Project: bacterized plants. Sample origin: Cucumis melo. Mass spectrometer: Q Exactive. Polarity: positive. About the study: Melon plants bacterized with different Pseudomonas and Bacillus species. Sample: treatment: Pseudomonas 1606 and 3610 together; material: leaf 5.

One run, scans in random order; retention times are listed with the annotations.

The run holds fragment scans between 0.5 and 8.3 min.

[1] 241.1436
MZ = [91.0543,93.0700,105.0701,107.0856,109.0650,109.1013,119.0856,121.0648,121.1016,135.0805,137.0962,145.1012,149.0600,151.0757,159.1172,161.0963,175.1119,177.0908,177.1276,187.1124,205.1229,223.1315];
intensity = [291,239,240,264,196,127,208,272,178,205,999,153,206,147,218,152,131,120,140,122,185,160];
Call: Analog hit: Dihydroartemisinin | CC1CCC2C(C)C(O)OC3OC4(C)CCC1C32OO4 | [M+H-H2O]+ | delta -26.0157 | -C2H2. That gives C13H21O4+. The formula is firmer than the structure. RT = 1.8 min.
Assigned peaks: 205.1229 C13H17O2+; 187.1124 C13H15O+; 177.1276 C12H17O+; 161.0963 C11H13O+; 159.1172 C12H15+; 151.0757 C9H11O2+; 145.1012 C11H13+; 137.0962 C9H13O+; 135.0805 C9H11O+; 121.1016 C9H13+; 121.0648 C8H9O+; 119.0856 C9H11+; 109.1013 C8H13+; 109.0650 C7H9O+; 107.0856 C8H11+; 105.0701 C8H9+; 93.0700 C7H9+; 91.0543 C7H7+

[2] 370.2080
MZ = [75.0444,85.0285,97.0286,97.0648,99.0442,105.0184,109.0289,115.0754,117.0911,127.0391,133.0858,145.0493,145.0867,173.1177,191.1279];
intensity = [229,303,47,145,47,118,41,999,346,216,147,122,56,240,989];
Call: Likely formula C15H28O9 ([M+NH4]+, ion C15H32NO9+). RT = 1.5 min.
Assigned peaks: 191.1279 C9H19O4+; 173.1177 C9H17O3+; 145.0867 C7H13O3+; 145.0493 C6H9O4+; 133.0858 C6H13O3+; 127.0391 C6H7O3+; 117.0911 C6H13O2+; 115.0754 C6H11O2+; 109.0289 C6H5O2+; 105.0184 C3H5O4+; 99.0442 C5H7O2+; 97.0648 C6H9O+; 97.0286 C5H5O2+; 85.0285 C4H5O2+; 75.0444 C3H7O2+

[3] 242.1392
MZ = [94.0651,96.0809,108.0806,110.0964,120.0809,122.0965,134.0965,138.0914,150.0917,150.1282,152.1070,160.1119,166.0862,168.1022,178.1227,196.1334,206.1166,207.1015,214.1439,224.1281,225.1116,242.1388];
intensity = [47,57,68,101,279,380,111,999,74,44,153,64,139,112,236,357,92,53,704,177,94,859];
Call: Likely formula C12H19NO4 ([M+H]+, ion C12H20NO4+). RT = 1.8 min.
Assigned peaks: 242.1388 C12H20NO4+ precursor; 225.1116 C12H17O4+; 224.1281 C12H18NO3+; 214.1439 C11H20NO3+; 207.1015 C12H15O3+; 196.1334 C11H18NO2+; 178.1227 C11H16NO+; 168.1022 C9H14NO2+; 166.0862 C9H12NO2+; 160.1119 C11H14N+; 152.1070 C9H14NO+; 150.1282 C10H16N+; 150.0917 C9H12NO+; 138.0914 C8H12NO+; 134.0965 C9H12N+; 122.0965 C8H12N+; 120.0809 C8H10N+; 110.0964 C7H12N+; 108.0806 C7H10N+; 96.0809 C6H10N+; 94.0651 C6H8N+

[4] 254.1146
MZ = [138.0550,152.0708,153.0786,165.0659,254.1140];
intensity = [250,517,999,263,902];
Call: The ion is C11H16N3O4+. Likely class: Pyridines and derivatives. RT = 1.4 min.
Assigned peaks: 254.1140 C11H16N3O4+ precursor; 165.0659 C8H9N2O2+; 153.0786 C8H11NO2+•; 152.0708 C8H10NO2+; 138.0550 C7H8NO2+

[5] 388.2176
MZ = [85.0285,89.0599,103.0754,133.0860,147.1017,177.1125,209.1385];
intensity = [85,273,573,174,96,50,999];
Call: Likely formula C15H30O10 ([M+NH4]+, ion C15H34NO10+). Likely class: Organooxygen compounds. RT = 1.3 min.
Possible structures for C15H30O10 [M+NH4]+ (probability): COCCOCCOCCOCCOC1OC(CO)C(O)C(O)C1O (in silico) (22%); something else (78%)
Assigned peaks: 209.1385 C9H21O5+; 177.1125 C8H17O4+; 147.1017 C7H15O3+; 133.0860 C6H13O3+; 103.0754 C5H11O2+; 89.0599 C4H9O2+; 85.0285 C4H5O2+

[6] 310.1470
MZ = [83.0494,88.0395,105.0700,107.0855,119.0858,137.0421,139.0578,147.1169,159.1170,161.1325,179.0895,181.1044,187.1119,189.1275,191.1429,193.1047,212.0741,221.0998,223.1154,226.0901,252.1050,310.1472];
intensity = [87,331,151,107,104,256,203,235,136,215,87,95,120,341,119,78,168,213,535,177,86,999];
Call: The ion is C16H24NO3S+. RT = 1.8 min.
Assigned peaks: 310.1472 C16H24NO3S+ precursor; 252.1050 C13H18NO2S+; 226.0901 C11H16NO2S+; 223.1154 C13H19OS+; 221.0998 C13H17OS+; 212.0741 C10H14NO2S+; 193.1047 C12H17S+; 191.1429 C13H19O+; 189.1275 C13H17O+; 187.1119 C13H15O+; 181.1044 C11H17S+; 179.0895 C11H15S+; 161.1325 C12H17+; 159.1170 C12H15+; 147.1169 C11H15+; 139.0578 C8H11S+; 137.0421 C8H9S+; 119.0858 C9H11+; 107.0855 C8H11+; 105.0700 C8H9+; 88.0395 C3H6NO2+; 83.0494 C5H7O+

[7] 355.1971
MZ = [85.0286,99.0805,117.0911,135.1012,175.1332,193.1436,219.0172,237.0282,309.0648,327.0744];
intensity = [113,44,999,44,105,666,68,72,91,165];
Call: Likely formula C15H30O9 ([M+H]+, ion C15H31O9+). RT = 1.7 min.
Assigned peaks: 193.1436 C9H21O4+; 175.1332 C9H19O3+; 135.1012 C6H15O3+; 117.0911 C6H13O2+; 99.0805 C6H11O+; 85.0286 C4H5O2+

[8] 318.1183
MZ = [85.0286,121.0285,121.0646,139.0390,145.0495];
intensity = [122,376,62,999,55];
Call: The ion is C13H20NO8+. RT = 1.4 min.
Assigned peaks: 145.0495 C6H9O4+; 139.0390 C7H7O3+; 121.0646 C8H9O+; 121.0285 C7H5O2+; 85.0286 C4H5O2+

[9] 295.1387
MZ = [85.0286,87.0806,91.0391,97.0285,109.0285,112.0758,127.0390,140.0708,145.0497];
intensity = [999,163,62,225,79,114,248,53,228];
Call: Likely formula C12H22O8 ([M+H]+, ion C12H23O8+). RT = 1.5 min.
Assigned peaks: 145.0497 C6H9O4+; 127.0390 C6H7O3+; 109.0285 C6H5O2+; 97.0285 C5H5O2+; 91.0391 C3H7O3+; 87.0806 C5H11O+; 85.0286 C4H5O2+

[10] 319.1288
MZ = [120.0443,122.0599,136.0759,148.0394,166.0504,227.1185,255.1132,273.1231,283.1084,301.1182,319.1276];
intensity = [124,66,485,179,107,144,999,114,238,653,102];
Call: Likely formula C16H18N2O5 ([M+H]+, ion C16H19N2O5+). RT = 2.0 min.
Assigned peaks: 319.1276 C16H19N2O5+ precursor; 301.1182 C16H17N2O4+; 283.1084 C16H15N2O3+; 273.1231 C15H17N2O3+; 255.1132 C15H15N2O2+; 227.1185 C14H15N2O+; 166.0504 C8H8NO3+; 148.0394 C8H6NO2+; 136.0759 C8H10NO+; 122.0599 C7H8NO+; 120.0443 C7H6NO+

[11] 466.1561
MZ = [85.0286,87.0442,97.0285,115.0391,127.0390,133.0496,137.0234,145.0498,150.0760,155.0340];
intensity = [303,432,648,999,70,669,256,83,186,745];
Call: The ion is C18H28NO13+. RT = 1.1 min.
Assigned peaks: 155.0340 C7H7O4+; 150.0760 C5H12NO4+; 145.0498 C6H9O4+; 137.0234 C7H5O3+; 133.0496 C5H9O4+; 127.0390 C6H7O3+; 115.0391 C5H7O3+; 97.0285 C5H5O2+; 87.0442 C4H7O2+; 85.0286 C4H5O2+

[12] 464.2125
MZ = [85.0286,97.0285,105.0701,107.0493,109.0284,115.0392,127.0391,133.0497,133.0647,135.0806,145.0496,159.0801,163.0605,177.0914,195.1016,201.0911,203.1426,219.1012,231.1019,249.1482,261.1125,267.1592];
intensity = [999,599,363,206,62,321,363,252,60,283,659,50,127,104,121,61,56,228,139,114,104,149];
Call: Likely formula C20H30O11 ([M+NH4]+, ion C20H34NO11+). RT = 1.9 min.
Assigned peaks: 267.1592 C15H23O4+; 249.1482 C15H21O3+; 231.1019 C14H15O3+; 219.1012 C13H15O3+; 203.1426 C14H19O+; 201.0911 C13H13O2+; 195.1016 C11H15O3+; 177.0914 C11H13O2+; 163.0605 C6H11O5+; 159.0801 C11H11O+; 145.0496 C6H9O4+; 135.0806 C9H11O+; 133.0647 C9H9O+; 133.0497 C5H9O4+; 127.0391 C6H7O3+; 115.0392 C5H7O3+; 109.0284 C6H5O2+; 107.0493 C7H7O+; 105.0701 C8H9+; 97.0285 C5H5O2+; 85.0286 C4H5O2+

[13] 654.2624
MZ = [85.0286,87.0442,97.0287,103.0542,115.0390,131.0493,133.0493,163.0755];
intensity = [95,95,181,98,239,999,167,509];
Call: Likely formula C27H40O17 ([M+NH4]+, ion C27H44NO17+). Likely class: Fatty Acyls. RT = 1.6 min.
Possible structures for C27H40O17 [M+NH4]+ (probability): COc1cc(C=CCOC2OC(COC3OCC(O)(CO)C3O)C(O)C(O)C2O)ccc1OC1OC(CO)C(O)C(O)C1O (in silico) (5%); COc1cc(C=CCOC2OC(CO)C(O)C(O)C2O)ccc1OC1OC(CO)C(O)C(OC2OCC(O)(CO)C2O)C1O (in silico) (4%); COc1cc(C=CCOC2OC(CO)C(O)C(O)C2O)ccc1OC1OC(COC2OCC(O)(CO)C2O)C(O)C(O)C1O (in silico) (3%); COc1cc(C=CCOC2OC(CO)C(O)C(O)C2O)ccc1OC1OC(CO)C(O)C(O)C1OC1OCC(O)(CO)C1O (in silico) (3%); something else (85%)
Assigned peaks: 163.0755 C10H11O2+; 133.0493 C5H9O4+; 131.0493 C9H7O+; 115.0390 C5H7O3+; 103.0542 C8H7+; 97.0287 C5H5O2+; 87.0442 C4H7O2+; 85.0286 C4H5O2+

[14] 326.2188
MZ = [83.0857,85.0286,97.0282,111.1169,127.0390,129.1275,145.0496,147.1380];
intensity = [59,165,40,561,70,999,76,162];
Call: Tentative composition C14H32NO7+. RT = 2.1 min.
Assigned peaks: 147.1380 C8H19O2+; 145.0496 C6H9O4+; 129.1275 C8H17O+; 127.0390 C6H7O3+; 111.1169 C8H15+; 97.0282 C5H5O2+; 85.0286 C4H5O2+; 83.0857 C6H11+

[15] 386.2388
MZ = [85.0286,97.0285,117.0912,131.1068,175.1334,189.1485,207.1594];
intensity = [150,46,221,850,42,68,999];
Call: Likely formula C16H32O9 ([M+NH4]+, ion C16H36NO9+). RT = 2.1 min.
Assigned peaks: 207.1594 C10H23O4+; 189.1485 C10H21O3+; 175.1334 C9H19O3+; 131.1068 C7H15O2+; 117.0912 C6H13O2+; 97.0285 C5H5O2+; 85.0286 C4H5O2+

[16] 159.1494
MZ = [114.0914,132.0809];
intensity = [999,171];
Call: Likely formula C8H18N2O ([M+H]+, ion C8H19N2O+). RT = 1.1 min.
Assigned peaks: 114.0914 C6H12NO+

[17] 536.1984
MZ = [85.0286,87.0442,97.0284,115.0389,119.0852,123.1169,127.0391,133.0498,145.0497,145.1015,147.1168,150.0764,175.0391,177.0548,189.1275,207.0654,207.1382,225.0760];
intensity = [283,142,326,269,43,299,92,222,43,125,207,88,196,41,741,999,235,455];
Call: Likely formula C22H30O14 ([M+NH4]+, ion C22H34NO14+). RT = 1.9 min.
Possible structures for C22H30O14 [M+NH4]+ (probability): COc1cc(C=CC(=O)O)cc(OC)c1OC1OC(CO)C(O)C(O)C1OC1OCC(O)(CO)C1O (in silico) (11%); something else (89%)
Assigned peaks: 225.0760 C11H13O5+; 207.1382 C13H19O2+; 207.0654 C11H11O4+; 189.1275 C13H17O+; 177.0548 C10H9O3+; 175.0391 C10H7O3+; 150.0764 C5H12NO4+; 147.1168 C11H15+; 145.1015 C11H13+; 145.0497 C6H9O4+; 133.0498 C5H9O4+; 127.0391 C6H7O3+; 123.1169 C9H15+; 119.0852 C9H11+; 115.0389 C5H7O3+; 97.0284 C5H5O2+; 87.0442 C4H7O2+; 85.0286 C4H5O2+

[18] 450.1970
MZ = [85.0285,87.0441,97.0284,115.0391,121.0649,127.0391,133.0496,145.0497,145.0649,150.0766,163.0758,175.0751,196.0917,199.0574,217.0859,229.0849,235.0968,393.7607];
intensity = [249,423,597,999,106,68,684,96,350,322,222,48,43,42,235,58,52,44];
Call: The ion is C19H32NO11+. Likely class: Phenols. RT = 1.1 min.
Assigned peaks: 235.0968 C13H15O4+; 217.0859 C13H13O3+; 175.0751 C11H11O2+; 163.0758 C10H11O2+; 150.0766 C5H12NO4+; 145.0649 C10H9O+; 145.0497 C6H9O4+; 133.0496 C5H9O4+; 127.0391 C6H7O3+; 121.0649 C8H9O+; 115.0391 C5H7O3+; 97.0284 C5H5O2+; 87.0441 C4H7O2+; 85.0285 C4H5O2+

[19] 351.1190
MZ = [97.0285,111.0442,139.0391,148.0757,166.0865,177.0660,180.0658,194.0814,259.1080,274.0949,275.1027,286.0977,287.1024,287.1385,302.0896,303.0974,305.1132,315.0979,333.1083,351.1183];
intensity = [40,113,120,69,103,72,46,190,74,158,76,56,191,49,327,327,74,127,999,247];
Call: The ion is C16H19N2O7+. RT = 2.1 min.
Assigned peaks: 351.1183 C16H19N2O7+ precursor; 333.1083 C16H17N2O6+; 315.0979 C16H15N2O5+; 305.1132 C15H17N2O5+; 303.0974 C15H15N2O5+; 302.0896 C15H14N2O5+•; 287.1024 C15H15N2O4+; 275.1027 C14H15N2O4+; 274.0949 C14H14N2O4+•; 259.1080 C14H15N2O3+; 194.0814 C10H12NO3+; 180.0658 C9H10NO3+; 177.0660 C9H9N2O2+; 166.0865 C9H12NO2+; 148.0757 C9H10NO+; 139.0391 C7H7O3+; 111.0442 C6H7O2+; 97.0285 C5H5O2+

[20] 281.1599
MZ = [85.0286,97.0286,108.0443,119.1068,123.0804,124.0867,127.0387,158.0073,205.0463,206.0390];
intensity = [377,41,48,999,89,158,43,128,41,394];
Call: Likely formula C12H24O7 ([M+H]+, ion C12H25O7+). RT = 1.9 min.
Assigned peaks: 127.0387 C6H7O3+; 123.0804 C8H11O+; 119.1068 C6H15O2+; 97.0286 C5H5O2+; 85.0286 C4H5O2+
